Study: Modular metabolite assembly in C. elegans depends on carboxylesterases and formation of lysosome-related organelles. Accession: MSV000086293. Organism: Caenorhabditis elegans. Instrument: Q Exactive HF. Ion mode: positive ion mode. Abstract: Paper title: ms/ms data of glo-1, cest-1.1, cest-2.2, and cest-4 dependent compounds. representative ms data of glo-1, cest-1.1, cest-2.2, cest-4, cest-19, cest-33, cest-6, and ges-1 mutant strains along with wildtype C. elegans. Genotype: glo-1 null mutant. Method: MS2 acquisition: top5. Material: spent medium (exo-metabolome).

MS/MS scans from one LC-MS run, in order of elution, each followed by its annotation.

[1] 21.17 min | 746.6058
55.0550 125 C4H7+
57.0343 253 C3H5O+
57.0707 999 C4H9+
67.0549 229 C5H7+
69.0706 323 C5H9+
71.0862 976 C5H11+
81.0706 474 C6H9+
83.0863 308 C6H11+
85.1018 624 C6H13+
95.0861 619 C7H11+
97.1017 276 C7H13+
109.1017 368 C8H13+
111.1174 109 C8H15+
121.1018 113 C9H13+
123.1171 172 C9H15+
135.1176 111 C10H15+
184.0735 775 C5H15NO4P+
605.5466 435
Call: [M+H]+ of PC O-34:1, C42H84NO7P (rule-based lipid annotation).

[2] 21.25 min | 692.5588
55.0550 32
57.0343 438 C3H5O+
57.0707 999 C4H9+
69.0707 32
71.0863 909 C5H11+
81.0706 39
83.0861 66 C6H11+
85.1018 599 C6H13+
95.0862 60 C7H11+
97.1015 34
99.1175 58 C7H15+
109.1017 36
111.1175 27
123.1170 35
184.0737 65 C5H15NO4P+
268.2643 70 C17H34NO+
283.2596 26
551.5375 37
Call: Composition C38H79NO7P+; not identified further. Class: Glycerophospholipids.

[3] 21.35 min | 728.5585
55.0550 43 C4H7+
57.0344 392 C3H5O+
57.0707 975 C4H9+
69.0706 84 C5H9+
71.0863 888 C5H11+
81.0705 89 C6H9+
83.0861 92 C6H11+
85.1018 648 C6H13+
86.0968 56 C5H12N+
95.0861 65 C7H11+
97.1015 80 C7H13+
99.1174 54 C7H15+
109.1016 35
111.1172 37
121.1018 33
184.0736 999 C5H15NO4P+
304.2642 75 C20H34NO+
587.5398 40
Call: Ion formula probably C41H79NO7P+.

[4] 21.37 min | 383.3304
69.0707 182 C5H9+
81.0706 214 C6H9+
83.0861 206 C6H11+
95.0861 171 C7H11+
157.1014 255 C12H13+
159.1169 275 C12H15+
173.1328 164 C13H17+
185.1327 248 C14H17+ (C13H26O lost)
197.1327 286 C15H17+ (C12H26O lost)
199.1482 362 C15H19+ (C12H24O lost)
211.1484 506 C16H19+ (C11H24O lost)
213.1642 379 C16H21+ (C11H22O lost)
225.1641 406 C17H21+ (C10H22O lost)
239.1795 280 C18H23+ (C9H20O lost)
253.1950 301
323.2733 171
365.3208 999 C27H41+ (H2O lost)
383.3306 472 C27H43O+ (precursor)
Call: Composition C27H43O+; not identified further. Class: Steroids and steroid derivatives.
Structure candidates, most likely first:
CC(C)CCCC(C)C1CC=C2C3=C(CCC21C)C1(C)CCC(O)CC1=CC3 as [M+H]+, p=8%
CC(C)CCCC(C)C1CCC2C3C(O)C=C4CC(O)CCC4(C)C3CC(O)C12C as [M+H-2H2O]+, p=6%
not listed, p=86%

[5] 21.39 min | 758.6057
57.0344 45 C3H5O+
57.0707 111 C4H9+
60.0816 13
69.0706 12
71.0863 102 C5H11+
81.0705 10
85.1018 70 C6H13+
86.0971 54 C5H12N+
95.0860 10
104.1076 10
124.9998 15
184.0735 999 C5H15NO4P+
Call: Composition C43H85NO7P+; not identified further. Class: Glycerophospholipids.

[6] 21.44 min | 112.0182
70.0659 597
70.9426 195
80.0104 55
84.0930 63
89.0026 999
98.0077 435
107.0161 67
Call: Not annotated.

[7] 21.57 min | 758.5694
57.0343 49 C3H5O+
57.0707 115 C4H9+
60.0816 15
69.0707 12
71.0863 111 C5H11+
81.0706 12
85.1018 77 C6H13+
86.0970 62 C5H12N+
95.0860 13
97.1018 12
124.9998 17
184.0735 999 C5H15NO4P+
Call: Fragments are those of a phosphatidylcholine. Mass fits PC 34:2, C42H80NO8P, as [M+H]+.

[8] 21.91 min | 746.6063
55.0550 21
57.0343 135 C3H5O+
57.0707 373 C4H9+
67.0550 32
69.0707 50 C5H9+
71.0863 321 C5H11+
81.0704 57 C6H9+
83.0862 50 C6H11+
85.1018 217 C6H13+
86.0970 54 C5H12N+
95.0861 62 C7H11+
97.1016 41 C7H13+
109.1019 32
121.1012 18
125.0000 18
184.0735 999 C5H15NO4P+
322.3104 19
605.5455 40
Call: ether phosphatidylcholine; PC O-34:1; C42H84NO7P; [M+H]+. Sum composition; the individual chains are not resolved.

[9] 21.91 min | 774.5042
57.0706 17
60.0814 12
67.0548 15
71.0862 22
81.0704 17
83.0861 16
86.0971 47 C5H12N+
95.0862 22
97.1017 18
104.1073 14
109.1017 13
120.9664 104
125.0002 17
164.0085 110
184.0735 999 C5H15NO4P+
185.0769 58
327.2899 21
633.4863 56
Call: Composition C44H73NO8P+; not identified further.

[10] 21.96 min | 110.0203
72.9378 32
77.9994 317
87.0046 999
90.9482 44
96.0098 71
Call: Not annotated.

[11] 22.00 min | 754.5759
57.0343 145 C3H5O+
57.0707 419 C4H9+
67.0550 64 C5H7+
71.0862 403 C5H11+
79.0549 40
81.0705 93 C6H9+
83.0862 58 C6H11+
85.1018 278 C6H13+
86.0970 63 C5H12N+
91.0548 50 C7H7+
93.0704 56 C7H9+
95.0860 116 C7H11+
97.1017 52 C7H13+
109.1016 59 C8H13+
184.0735 999 C5H15NO4P+
327.2893 64
328.2935 75
329.2971 43
Call: The ion is best explained as C43H81NO7P+.

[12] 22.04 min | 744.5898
57.0343 261 C3H5O+
57.0707 999 C4H9+
67.0549 411 C5H7+
69.0706 432 C5H9+
71.0862 999 C5H11+
81.0705 743 C6H9+
83.0861 548 C6H11+
85.1018 641 C6H13+
95.0860 650 C7H11+
97.1016 479 C7H13+
109.1017 512 C8H13+
123.1170 220 C9H15+
184.0730 808 C9H12O4+•
198.1001 239
199.1081 466
339.2896 330
353.3050 272
603.5344 503
Call: Lipid: PC O-34:2 (C42H82NO7P, [M+H]+).

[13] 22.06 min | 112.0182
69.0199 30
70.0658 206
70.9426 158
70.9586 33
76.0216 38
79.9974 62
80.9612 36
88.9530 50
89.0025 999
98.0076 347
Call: Not annotated.

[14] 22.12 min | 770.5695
57.0707 791 C4H9+
67.0550 554 C5H7+
69.0706 290 C5H9+
71.0862 723 C5H11+
79.0549 300 C6H7+
81.0705 906 C6H9+
83.0861 449 C6H11+
85.1018 569 C6H13+
93.0704 705 C7H9+
95.0861 999 C7H11+
97.1017 428 C7H13+
107.0860 411 C8H11+
109.1016 568 C8H13+
121.1015 404 C9H13+
123.1171 288 C9H15+
163.1482 314 C12H19+
184.0735 825 C5H15NO4P+
629.5513 662 C41H73O4+ (C2H8NO4P lost)
Call: Composition C43H81NO8P+; not identified further. Class: Glycerophospholipids.

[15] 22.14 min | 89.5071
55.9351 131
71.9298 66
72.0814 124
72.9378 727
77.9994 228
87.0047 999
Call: Unknown.

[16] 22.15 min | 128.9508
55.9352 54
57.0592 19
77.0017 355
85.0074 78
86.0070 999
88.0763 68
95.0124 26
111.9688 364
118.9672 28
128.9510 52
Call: Unassigned.

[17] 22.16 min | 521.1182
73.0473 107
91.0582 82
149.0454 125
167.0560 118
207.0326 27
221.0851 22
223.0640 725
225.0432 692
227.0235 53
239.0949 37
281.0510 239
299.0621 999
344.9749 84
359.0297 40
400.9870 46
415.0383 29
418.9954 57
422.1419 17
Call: No annotation.

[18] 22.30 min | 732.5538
55.0550 200 C4H7+
57.0344 255 C3H5O+
57.0707 999 C4H9+
67.0550 297 C5H7+
69.0706 530 C5H9+
71.0863 813 C5H11+
81.0705 654 C6H9+
83.0862 761 C6H11+
85.1018 552 C6H13+
95.0861 943 C7H11+
97.1017 662 C7H13+
109.1016 630 C8H13+
111.1173 278 C8H15+
123.1171 266 C9H15+
135.1171 183 C10H15+
184.0735 673 C5H15NO4P+
265.2527 209
591.5350 672
Call: Composition C40H79NO8P+; not identified further. Class: Glycerophospholipids.

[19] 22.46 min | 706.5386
55.0550 93 C4H7+
57.0707 760 C4H9+
67.0550 188 C5H7+
69.0706 346 C5H9+
71.0863 726 C5H11+
81.0705 611 C6H9+
83.0862 532 C6H11+
85.1019 408 C6H13+
95.0861 940 C7H11+
97.1018 534 C7H13+
109.1016 632 C8H13+
111.1172 288 C8H15+
123.1173 340 C9H15+
137.1328 240 C10H17+
151.1488 108 C11H19+
184.0734 122 C5H15NO4P+
268.2639 83 C17H34NO+
565.5197 999 C36H69O4+ (C2H8NO4P lost)
Call: Composition C38H77NO8P+; not identified further. Class: Glycerophospholipids.

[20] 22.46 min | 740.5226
57.0708 655 C4H9+
67.0549 503 C5H7+
69.0707 449 C5H9+
71.0863 503 C5H11+
79.0548 368 C6H7+
81.0705 798 C6H9+
83.0862 460 C6H11+
85.1017 405 C6H13+
91.0549 303 C7H7+
93.0704 468 C7H9+
95.0861 999 C7H11+
97.1018 360 C7H13+
105.0705 277 C8H9+
109.1017 533 C8H13+
119.0859 449 C9H11+
121.1015 342 C9H13+
161.1326 317 C12H17+
599.5042 492 C39H67O4+ (C2H8NO4P lost)
Call: Composition C41H75NO8P+; not identified further. Class: Glycerophospholipids.

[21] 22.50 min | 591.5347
55.0550 305 C4H7+
57.0343 88 C3H5O+
57.0707 817 C4H9+
67.0550 419 C5H7+
69.0706 574 C5H9+
71.0862 650 C5H11+
79.0549 93 C6H7+
81.0705 702 C6H9+
83.0861 659 C6H11+
85.1018 395 C6H13+
95.0860 999 C7H11+
97.1017 458 C7H13+
109.1016 574 C8H13+
111.1173 161 C8H15+
121.1014 198 C9H13+
123.1169 225 C9H15+
135.1170 124 C10H15+
149.1326 105 C11H17+
Call: C38H71O4+; most likely C38H72O5 as [M+H-H2O]+. No structure assigned. Class: Glycerolipids.

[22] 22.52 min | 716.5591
55.0550 12
57.0343 114 C3H5O+
57.0707 295 C4H9+
67.0550 14
69.0706 18
71.0862 278 C5H11+
81.0704 21
83.0861 17
85.1018 188 C6H13+
86.0971 44 C5H12N+
95.0860 18
97.1014 15
99.1174 12
121.1014 14
124.9999 14
184.0735 999 C5H15NO4P+
306.2788 17
325.2734 38
Call: ether phosphatidylcholine; PC O-32:2; C40H78NO7P; [M+H]+.

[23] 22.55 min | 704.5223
57.0707 751 C4H9+
67.0550 312 C5H7+
69.0707 480 C5H9+
71.0863 579 C5H11+
81.0705 701 C6H9+
83.0862 596 C6H11+
85.1019 360 C6H13+
95.0861 999 C7H11+
97.1018 392 C7H13+
109.1016 606 C8H13+
111.1174 192 C8H15+
121.1017 204 C9H13+
123.1171 269 C9H15+
135.1170 215 C10H15+
137.1325 186 C10H17+
239.2375 190 C16H31O+
313.2738 722
563.5051 759 C36H67O4+ (C2H8NO4P lost)
Call: Composition C38H75NO8P+; not identified further. Class: Glycerophospholipids.

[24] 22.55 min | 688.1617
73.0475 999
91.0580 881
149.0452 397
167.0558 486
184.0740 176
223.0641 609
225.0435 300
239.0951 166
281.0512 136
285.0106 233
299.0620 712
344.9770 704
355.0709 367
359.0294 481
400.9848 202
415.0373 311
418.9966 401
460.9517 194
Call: Not annotated.

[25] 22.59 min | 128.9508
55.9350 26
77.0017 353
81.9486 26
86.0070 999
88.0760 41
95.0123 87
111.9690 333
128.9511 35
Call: No annotation.

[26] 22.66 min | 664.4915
57.0707 479 C4H9+
67.0550 192 C5H7+
69.0706 339 C5H9+
71.0863 436 C5H11+
81.0706 565 C6H9+
83.0862 506 C6H11+
85.1020 247 C6H13+
95.0860 653 C7H11+
97.1017 394 C7H13+
109.1015 450 C8H13+
111.1172 304 C8H15+
123.1171 372 C9H15+
125.1328 75 C9H17+
137.1326 246 C10H17+
207.2095 78
268.2640 84 C17H34NO+
299.2583 95
523.4739 999 C33H63O4+ (C2H8NO4P lost)
Call: Level 3: PE 30:0 | C35H70NO8P | [M+H]+.

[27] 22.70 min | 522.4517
62.0608 999 C2H8NO+
81.0702 53 C6H9+
83.0862 37
95.0860 81 C7H11+
109.1016 132 C8H13+
119.0859 53 C9H11+
133.1016 84 C10H13+
144.1025 41 C7H14NO2+
149.1326 49 C11H17+
175.1483 182 C13H19+
193.1601 62 C13H21O+
236.2013 72 C15H26NO+
254.2118 387 C15H28NO2+
Call: Ion formula probably C32H60NO4+.

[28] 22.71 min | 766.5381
67.0550 199 C5H7+
69.0706 159 C5H9+
79.0548 114 C6H7+
81.0705 283 C6H9+
83.0861 147 C6H11+
91.0547 130 C7H7+
93.0704 164 C7H9+
95.0860 368 C7H11+
97.1016 137 C7H13+
105.0703 116 C8H9+
107.0860 108 C8H11+
109.1016 186 C8H13+
119.0858 140 C9H11+
121.1014 161 C9H13+
135.1170 110 C10H15+
161.1324 104 C12H17+
184.0735 999 C5H15NO4P+
625.5194 147
Call: Composition C43H77NO8P+; not identified further. Class: Glycerophospholipids.

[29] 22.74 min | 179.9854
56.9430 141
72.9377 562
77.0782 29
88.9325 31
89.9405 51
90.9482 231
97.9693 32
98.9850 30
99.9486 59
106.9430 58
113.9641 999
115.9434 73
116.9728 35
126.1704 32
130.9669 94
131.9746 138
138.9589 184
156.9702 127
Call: Unknown.
